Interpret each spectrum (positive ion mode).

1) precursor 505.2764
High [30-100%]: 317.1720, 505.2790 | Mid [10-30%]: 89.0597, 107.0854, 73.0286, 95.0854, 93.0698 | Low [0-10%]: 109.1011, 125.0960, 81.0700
Peaks explained: 317.1720 C17H26NaO4+, 107.0854 C8H11+, 89.0597 C4H9O2+, 73.0286 C3H5O2+. Likely formula C26H42O8 ([M+Na]+, ion C26H42NaO8+). Confidence 0.91. Retention time: 3.8 min.

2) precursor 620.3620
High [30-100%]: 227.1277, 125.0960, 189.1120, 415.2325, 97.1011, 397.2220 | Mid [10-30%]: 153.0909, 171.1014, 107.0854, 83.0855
Fragment formulas: 227.1277 C12H19O4+, 189.1120 C9H17O4+, 125.0960 C8H13O+. Ion formula probably C30H54NO12+. Retention time: 3.8 min.

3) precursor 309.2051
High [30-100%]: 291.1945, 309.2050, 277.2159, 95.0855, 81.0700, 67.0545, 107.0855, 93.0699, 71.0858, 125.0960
Peaks explained: 291.1945 C18H27O3+, 95.0855 C7H11+. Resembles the [M+H-H2O]+ spectrum of FA 18:3;O2 (m/z 293.2111); the precursor differs by +O. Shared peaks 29, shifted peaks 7. Ion formula C18H29O4+. Likely change: an extra oxygen (hydroxylated or oxidized form). The link is tentative. Retention time: 3.9 min.

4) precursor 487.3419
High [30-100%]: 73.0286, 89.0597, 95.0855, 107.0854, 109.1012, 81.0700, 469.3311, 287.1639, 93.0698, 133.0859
Fragments: 107.0854 C8H11+, 95.0855 C7H11+, 73.0286 C3H5O2+. Ion formula C30H47O5+; adduct and structure open. Confidence 0.99. Retention time: 3.9 min.

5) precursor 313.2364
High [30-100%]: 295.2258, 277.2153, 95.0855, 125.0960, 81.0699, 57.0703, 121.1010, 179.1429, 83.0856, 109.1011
Assigned ions: 295.2258 C18H31O3+, 277.2153 C18H29O2+, 125.0960 C8H13O+, 95.0855 C7H11+. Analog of FA 18:3;O; mass difference +18.0106, +H2O. (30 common, 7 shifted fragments) Ion formula C18H33O4+. Probably water added: a hydrated form, or a less dehydrated ion of the same compound; the site is not known. The scaffold is a hypothesis. Retention time: 3.9 min.

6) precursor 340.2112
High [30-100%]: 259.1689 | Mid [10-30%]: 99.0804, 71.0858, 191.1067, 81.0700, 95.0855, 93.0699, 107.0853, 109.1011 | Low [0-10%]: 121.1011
Peaks explained: 259.1689 C17H23O2+, 99.0804 C6H11O+, 71.0858 C5H11+. Ion formula C18H30NO5+; adduct and structure open. Confidence 0.99. Retention time: 3.9 min.

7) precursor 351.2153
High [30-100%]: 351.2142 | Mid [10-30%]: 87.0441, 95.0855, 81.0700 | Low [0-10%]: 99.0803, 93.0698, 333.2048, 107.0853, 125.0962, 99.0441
No annotation. Retention time: 4.0 min.

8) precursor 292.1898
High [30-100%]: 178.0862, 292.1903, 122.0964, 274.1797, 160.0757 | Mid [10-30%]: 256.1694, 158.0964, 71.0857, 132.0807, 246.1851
Main product ions: 178.0862 C10H12NO2+, 122.0964 C8H12N+. Likely formula C17H25NO3 ([M+H]+, ion C17H26NO3+). Confidence 0.82. Retention time: 4.1 min.

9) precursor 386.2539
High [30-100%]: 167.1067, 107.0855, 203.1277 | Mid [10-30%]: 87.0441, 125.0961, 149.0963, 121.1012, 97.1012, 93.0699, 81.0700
Likely formula C20H32O6 ([M+NH4]+, ion C20H36NO6+). Confidence 0.95. Retention time: 4.1 min.

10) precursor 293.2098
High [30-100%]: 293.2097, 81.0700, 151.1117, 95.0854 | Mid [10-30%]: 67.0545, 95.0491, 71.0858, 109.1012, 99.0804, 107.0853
Ion formula C16H30NaO3+; adduct and structure open. This ion alone may not settle the call. Confidence 0.91. Retention time: 4.1 min.

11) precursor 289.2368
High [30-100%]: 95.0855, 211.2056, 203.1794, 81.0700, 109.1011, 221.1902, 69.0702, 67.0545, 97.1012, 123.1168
Main product ions: 221.1902 C15H25O+, 211.2056 C14H27O+, 203.1794 C15H23+, 109.1011 C8H13+, 95.0855 C7H11+, 81.0700 C6H9+. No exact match. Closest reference: Nephromopsic acid, CCCCCCCCCCCCCC1OC(=O)C(C)C1C(=O)O ([M+CH3OH+H]+ 359.2792), shifted by -70.0419 (-C4H6O). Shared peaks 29, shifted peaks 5. That gives C15H28O3 ([M+CH3OH+H]+). The scaffold is a hypothesis. Retention time: 4.1 min.

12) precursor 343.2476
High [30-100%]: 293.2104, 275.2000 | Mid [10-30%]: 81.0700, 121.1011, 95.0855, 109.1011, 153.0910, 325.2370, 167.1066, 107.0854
Main product ions: 293.2104 C18H29O3+, 275.2000 C18H27O2+, 121.1011 C9H13+, 81.0700 C6H9+. Likely formula C19H34O5 ([M+H]+, ion C19H35O5+). Confidence 0.91. Retention time: 4.2 min.
Structure candidates for C19H34O5 [M+H]+, most likely first: 13-Hydroxy-9-methoxy-10-oxo-11-octadecenoic acid, CCCCCC(O)C=CC(=O)C(CCCCCCCC(=O)O)OC (9%); something else (91%)

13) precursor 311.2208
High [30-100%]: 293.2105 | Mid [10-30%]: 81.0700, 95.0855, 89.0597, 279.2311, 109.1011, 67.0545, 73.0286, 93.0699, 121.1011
Assigned ions: 293.2105 C18H29O3+, 81.0700 C6H9+. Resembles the [M+H-H2O]+ spectrum of FA 18:1;O2 (m/z 297.2424); the precursor differs by +O -H2. (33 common, 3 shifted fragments) Ion formula C18H31O4+. The formula is firmer than the structure. Retention time: 4.2 min.

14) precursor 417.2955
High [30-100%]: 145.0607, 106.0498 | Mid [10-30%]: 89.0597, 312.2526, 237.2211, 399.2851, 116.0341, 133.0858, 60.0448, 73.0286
Peaks explained: 312.2526 C18H34NO3+, 145.0607 C5H9N2O3+, 106.0498 C3H8NO3+. Likely formula C21H40N2O6 ([M+H]+, ion C21H41N2O6+). Confidence 0.97. Retention time: 4.2 min.
Structure candidates for C21H40N2O6 [M+H]+, most likely first: CCCCCCCCCCCCCC(O)CC(=O)NCC(=O)NC(CO)C(=O)O (in silico) (15%); CC(C)CCCCCCCCCCC(O)CC(=O)NCC(=O)NC(CO)C(=O)O (in silico) (6%); something else (79%)

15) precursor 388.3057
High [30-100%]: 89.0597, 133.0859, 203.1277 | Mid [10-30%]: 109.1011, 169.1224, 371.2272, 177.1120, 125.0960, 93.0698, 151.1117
Main product ions: 203.1277 C10H19O4+, 169.1224 C10H17O2+, 125.0960 C8H13O+, 109.1011 C8H13+. Likely formula C21H38O5 ([M+NH4]+, ion C21H42NO5+). Confidence 0.91. Retention time: 4.2 min.

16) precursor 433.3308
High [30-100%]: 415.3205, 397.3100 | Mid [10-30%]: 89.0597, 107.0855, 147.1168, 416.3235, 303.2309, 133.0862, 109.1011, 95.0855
Assigned ions: 415.3205 C27H43O3+, 397.3100 C27H41O2+, 147.1168 C11H15+, 107.0855 C8H11+. Ion formula C27H45O4+; adduct and structure open. Confidence 1.00. Retention time: 4.3 min.

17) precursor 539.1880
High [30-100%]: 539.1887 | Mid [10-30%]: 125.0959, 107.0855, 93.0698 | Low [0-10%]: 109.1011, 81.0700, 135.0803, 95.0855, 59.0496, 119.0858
Likely formula C27H32O10 ([M+Na]+, ion C27H32NaO10+). This ion alone may not settle the call. Confidence 0.91. Retention time: 4.3 min.

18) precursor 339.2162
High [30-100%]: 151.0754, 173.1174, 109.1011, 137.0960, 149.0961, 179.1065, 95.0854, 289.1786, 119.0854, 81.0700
Assigned ions: 173.1174 C9H17O3+, 151.0754 C9H11O2+, 137.0960 C9H13O+, 109.1011 C8H13+. Likely formula C19H30O5 ([M+H]+, ion C19H31O5+). Confidence 0.82. Retention time: 4.4 min.

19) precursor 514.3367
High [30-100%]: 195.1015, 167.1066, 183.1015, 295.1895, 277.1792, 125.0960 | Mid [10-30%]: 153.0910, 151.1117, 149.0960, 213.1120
Main product ions: 195.1015 C11H15O3+, 183.1015 C10H15O3+, 167.1066 C10H15O2+. Likely formula C27H44O8 ([M+NH4]+, ion C27H48NO8+). Confidence 0.95. Retention time: 4.4 min.

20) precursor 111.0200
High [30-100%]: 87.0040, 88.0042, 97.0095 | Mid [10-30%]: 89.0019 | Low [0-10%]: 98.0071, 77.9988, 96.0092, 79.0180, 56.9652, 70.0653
No confident match or formula. Retention time: 4.4 min.

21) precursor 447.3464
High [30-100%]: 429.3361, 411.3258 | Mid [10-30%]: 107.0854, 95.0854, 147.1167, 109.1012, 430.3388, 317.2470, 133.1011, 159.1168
Fragment formulas: 429.3361 C28H45O3+, 411.3258 C28H43O2+, 107.0854 C8H11+, 95.0854 C7H11+. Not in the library, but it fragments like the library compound (CC(C)CCCC(C)C1CCC2C3CC4OC45CC(O)CCC5(C)C3CCC12C) offset by +43.9898 = +CO2. (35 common, 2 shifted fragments) Likely C28H46O4, observed as [M+H]+. Suggests a carboxyl group added. The scaffold is a hypothesis. Retention time: 4.4 min.

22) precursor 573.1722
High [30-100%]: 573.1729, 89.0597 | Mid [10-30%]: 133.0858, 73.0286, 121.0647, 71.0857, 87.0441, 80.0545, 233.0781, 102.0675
Likely formula C30H30O10 ([M+Na]+, ion C30H30NaO10+). This ion alone may not settle the call. Confidence 0.92. Retention time: 4.5 min.

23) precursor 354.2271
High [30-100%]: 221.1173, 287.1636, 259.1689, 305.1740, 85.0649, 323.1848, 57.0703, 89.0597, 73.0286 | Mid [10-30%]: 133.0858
Likely formula C19H28O5 ([M+NH4]+, ion C19H32NO5+). Confidence 0.90. Retention time: 4.5 min.

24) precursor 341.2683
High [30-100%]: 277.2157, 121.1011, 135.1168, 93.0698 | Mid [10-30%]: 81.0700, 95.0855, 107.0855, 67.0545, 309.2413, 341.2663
Peaks explained: 277.2157 C18H29O2+, 135.1168 C10H15+, 121.1011 C9H13+, 93.0698 C7H9+. Likely formula C20H36O4 ([M+H]+, ion C20H37O4+). Likely class: Fatty Acyls. Confidence 0.86. Retention time: 4.7 min.
Structure candidates for C20H36O4 [M+H]+, most likely first: dimethyl (E)-octadec-9-enedioate, COC(=O)CCCCCCCC=CCCCCCCCC(=O)OC (30%); something else (70%)

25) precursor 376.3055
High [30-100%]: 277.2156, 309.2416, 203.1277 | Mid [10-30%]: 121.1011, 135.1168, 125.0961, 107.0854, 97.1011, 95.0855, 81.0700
Likely formula C20H38O5 ([M+NH4]+, ion C20H42NO5+). Confidence 0.97. Retention time: 4.7 min.

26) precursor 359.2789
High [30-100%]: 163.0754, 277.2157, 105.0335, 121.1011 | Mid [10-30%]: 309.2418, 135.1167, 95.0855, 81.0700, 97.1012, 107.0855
Fragments: 277.2157 C18H29O2+, 163.0754 C10H11O2+, 121.1011 C9H13+, 105.0335 C7H5O+. Likely formula C20H38O5 ([M+H]+, ion C20H39O5+). Likely class: Fatty Acyls. Confidence 0.94. Retention time: 4.7 min.

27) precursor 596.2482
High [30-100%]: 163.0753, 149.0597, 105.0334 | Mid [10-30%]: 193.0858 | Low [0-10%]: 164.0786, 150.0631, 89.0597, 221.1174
Assigned ions: 193.0858 C11H13O3+, 163.0753 C10H11O2+, 149.0597 C9H9O2+, 105.0334 C7H5O+. Likely formula C32H34O10 ([M+NH4]+, ion C32H38NO10+). Confidence 0.90. Retention time: 4.8 min.

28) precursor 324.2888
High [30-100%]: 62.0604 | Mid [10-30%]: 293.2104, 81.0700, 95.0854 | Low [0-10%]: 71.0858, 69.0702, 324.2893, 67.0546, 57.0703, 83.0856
Assigned ions: 95.0854 C7H11+, 81.0700 C6H9+, 71.0858 C5H11+, 62.0604 C2H8NO+. Lipid: NAE 18:2 (C20H37NO2, [M+H]+). Retention time: 4.8 min.

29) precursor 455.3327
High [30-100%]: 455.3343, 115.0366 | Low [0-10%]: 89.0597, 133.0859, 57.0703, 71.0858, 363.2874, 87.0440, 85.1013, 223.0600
Main product ions: 115.0366 C3H8NaO3+, 57.0703 C4H9+. Likely formula C24H48O6 ([M+Na]+, ion C24H48NaO6+). Confidence 0.92. Retention time: 4.8 min.

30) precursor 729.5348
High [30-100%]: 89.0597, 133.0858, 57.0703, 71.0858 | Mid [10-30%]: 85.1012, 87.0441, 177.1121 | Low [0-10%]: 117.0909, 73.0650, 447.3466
Fragments: 133.0858 C6H13O3+, 89.0597 C4H9O2+, 87.0441 C4H7O2+, 85.1012 C6H13+, 71.0858 C5H11+, 57.0703 C4H9+. Likely formula C37H76O13 ([M+H]+, ion C37H77O13+). Confidence 0.98. Retention time: 4.9 min.
Structure candidates for C37H76O13 [M+H]+, most likely first: CCCCCCCCCCCCCOCCOCCOCCOCCOCCOCCOCCOCCOCCOCCOCCOCCO (30%); CC(C)CCCCCCCCCCOCCOCCOCCOCCOCCOCCOCCOCCOCCOCCOCCOCCO (4%); something else (66%)

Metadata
Source given for the study: environmental samples
MS platform: Q Exactive
Preparation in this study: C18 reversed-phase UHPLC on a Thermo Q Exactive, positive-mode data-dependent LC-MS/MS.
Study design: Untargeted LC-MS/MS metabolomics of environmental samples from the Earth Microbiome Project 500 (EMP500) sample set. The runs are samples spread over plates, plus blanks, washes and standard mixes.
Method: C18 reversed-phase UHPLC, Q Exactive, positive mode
Title: EMP 500 Metabolomics
Keywords: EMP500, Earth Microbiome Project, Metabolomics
